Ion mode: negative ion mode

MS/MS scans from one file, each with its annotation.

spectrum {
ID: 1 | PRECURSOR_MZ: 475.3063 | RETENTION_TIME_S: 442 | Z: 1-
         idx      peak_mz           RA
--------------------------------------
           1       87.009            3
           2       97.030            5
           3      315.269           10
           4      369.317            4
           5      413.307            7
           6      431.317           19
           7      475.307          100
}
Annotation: Ion formula C28H43O6-; adduct and structure open. (p = 1.00).
Peaks:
- 87.009 C3H3O3-
- 97.030 C5H5O2-
- 315.269 C22H35O-
- 369.317 C26H41O-
- 413.307 C27H41O3- (loss of CH2O3)
- 431.317 C27H43O4- (loss of CO2)
- 475.307 C28H43O6- (precursor)

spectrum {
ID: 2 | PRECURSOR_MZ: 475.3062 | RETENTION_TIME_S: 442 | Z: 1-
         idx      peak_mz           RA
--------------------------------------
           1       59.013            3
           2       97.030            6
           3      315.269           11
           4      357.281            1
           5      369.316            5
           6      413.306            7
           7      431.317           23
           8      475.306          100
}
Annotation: Ion formula C28H43O6-; adduct and structure open. (p = 1.00).
Peaks:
- 59.013 C2H3O2-
- 97.030 C5H5O2-
- 315.269 C22H35O-
- 357.281 C24H37O2-
- 369.316 C26H41O-
- 413.306 C27H41O3- (loss of CH2O3)
- 431.317 C27H43O4- (loss of CO2)
- 475.306 C28H43O6- (precursor)

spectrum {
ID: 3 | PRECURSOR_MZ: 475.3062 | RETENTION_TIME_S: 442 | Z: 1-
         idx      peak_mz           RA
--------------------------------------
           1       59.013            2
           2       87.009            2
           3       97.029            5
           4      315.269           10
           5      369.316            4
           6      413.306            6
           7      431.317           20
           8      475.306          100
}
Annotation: Ion formula C28H43O6-; adduct and structure open. (p = 1.00).
Peaks:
- 59.013 C2H3O2-
- 87.009 C3H3O3-
- 97.029 C5H5O2-
- 315.269 C22H35O-
- 369.316 C26H41O-
- 413.306 C27H41O3- (loss of CH2O3)
- 431.317 C27H43O4- (loss of CO2)
- 475.306 C28H43O6- (precursor)

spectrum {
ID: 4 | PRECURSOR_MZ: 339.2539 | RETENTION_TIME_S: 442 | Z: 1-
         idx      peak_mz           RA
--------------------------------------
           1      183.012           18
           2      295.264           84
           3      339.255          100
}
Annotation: Likely formula C20H36O4 ([M-H]-, ion C20H35O4-). (p = 0.93).
Peaks:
- 295.264 C19H35O2- (loss of CO2)
- 339.255 C20H35O4- (precursor)

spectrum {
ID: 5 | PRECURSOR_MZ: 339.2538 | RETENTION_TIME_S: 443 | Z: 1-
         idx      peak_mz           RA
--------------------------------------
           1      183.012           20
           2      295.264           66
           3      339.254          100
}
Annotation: Likely formula C20H36O4 ([M-H]-, ion C20H35O4-). (p = 0.93).
Peaks:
- 295.264 C19H35O2- (loss of CO2)
- 339.254 C20H35O4- (precursor)

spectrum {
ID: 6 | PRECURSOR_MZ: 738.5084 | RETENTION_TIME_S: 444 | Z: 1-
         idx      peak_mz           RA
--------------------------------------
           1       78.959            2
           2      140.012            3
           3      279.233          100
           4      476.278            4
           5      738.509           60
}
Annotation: [M-H]- of PE 18:2_18:2, C41H74NO8P (rule-based lipid annotation). Chain lengths come from the fragments; sn-positions and double-bond positions are open.
Peaks:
- 279.233 C18H31O2-
- 738.509 C41H73NO8P- (precursor)

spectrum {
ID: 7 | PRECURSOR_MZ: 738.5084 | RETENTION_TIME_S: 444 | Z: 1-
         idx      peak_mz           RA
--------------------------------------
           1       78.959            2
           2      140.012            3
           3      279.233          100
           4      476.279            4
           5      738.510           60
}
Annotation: Head-group and chain ions give phosphatidylethanolamine: PE 18:2_18:2, C41H74NO8P, [M-H]-. Double-bond positions are not determined.
Peaks:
- 279.233 C18H31O2-
- 738.510 C41H73NO8P- (precursor)

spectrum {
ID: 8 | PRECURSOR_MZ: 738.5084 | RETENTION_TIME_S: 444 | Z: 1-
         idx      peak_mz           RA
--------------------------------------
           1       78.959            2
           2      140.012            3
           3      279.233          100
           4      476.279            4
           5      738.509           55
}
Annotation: PE 18:2_18:2, C41H74NO8P, [M-H]-; phosphatidylethanolamine by its class-specific fragments. Chain lengths come from the fragments; sn-positions and double-bond positions are open.
Peaks:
- 279.233 C18H31O2-
- 738.509 C41H73NO8P- (precursor)

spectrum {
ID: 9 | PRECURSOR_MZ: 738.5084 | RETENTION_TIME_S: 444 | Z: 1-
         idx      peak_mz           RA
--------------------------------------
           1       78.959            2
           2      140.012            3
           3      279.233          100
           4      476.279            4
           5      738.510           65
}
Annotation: Level 3: PE 18:2_18:2 | C41H74NO8P | [M-H]-. Chain lengths come from the fragments; sn-positions and double-bond positions are open.
Peaks:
- 279.233 C18H31O2-
- 738.510 C41H73NO8P- (precursor)

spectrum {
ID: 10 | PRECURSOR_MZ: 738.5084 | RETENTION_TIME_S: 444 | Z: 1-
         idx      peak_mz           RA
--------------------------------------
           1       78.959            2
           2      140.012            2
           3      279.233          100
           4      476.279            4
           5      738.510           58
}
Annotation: PE 18:2_18:2, C41H74NO8P, [M-H]-; phosphatidylethanolamine by its class-specific fragments. Double-bond positions are not determined.
Peaks:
- 279.233 C18H31O2-
- 738.510 C41H73NO8P- (precursor)

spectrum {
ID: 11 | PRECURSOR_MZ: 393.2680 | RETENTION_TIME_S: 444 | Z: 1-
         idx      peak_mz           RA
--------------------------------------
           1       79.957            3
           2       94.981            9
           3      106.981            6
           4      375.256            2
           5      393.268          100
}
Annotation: Likely formula C20H42O5S ([M-H]-, ion C20H41O5S-). (p = 0.99).
Peaks:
- 94.981 CH3O3S-
- 106.981 C2H3O3S-
- 393.268 C20H41O5S- (precursor)
Structure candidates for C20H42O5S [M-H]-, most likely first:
- 2-(2-hexadecoxyethoxy)ethanesulfonic acid, CCCCCCCCCCCCCCCCOCCOCCS(=O)(=O)O (0.18)
- not listed (0.82)

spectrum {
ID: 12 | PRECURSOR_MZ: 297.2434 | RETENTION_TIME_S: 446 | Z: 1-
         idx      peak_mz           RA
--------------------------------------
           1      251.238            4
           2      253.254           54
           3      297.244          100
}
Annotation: Ion formula C18H33O3-; adduct and structure open. Likely class: Fatty Acyls. (p = 1.00).
Peaks:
- 251.238 C17H31O- (loss of CH2O2)
- 253.254 C17H33O- (loss of CO2)
- 297.244 C18H33O3- (precursor)
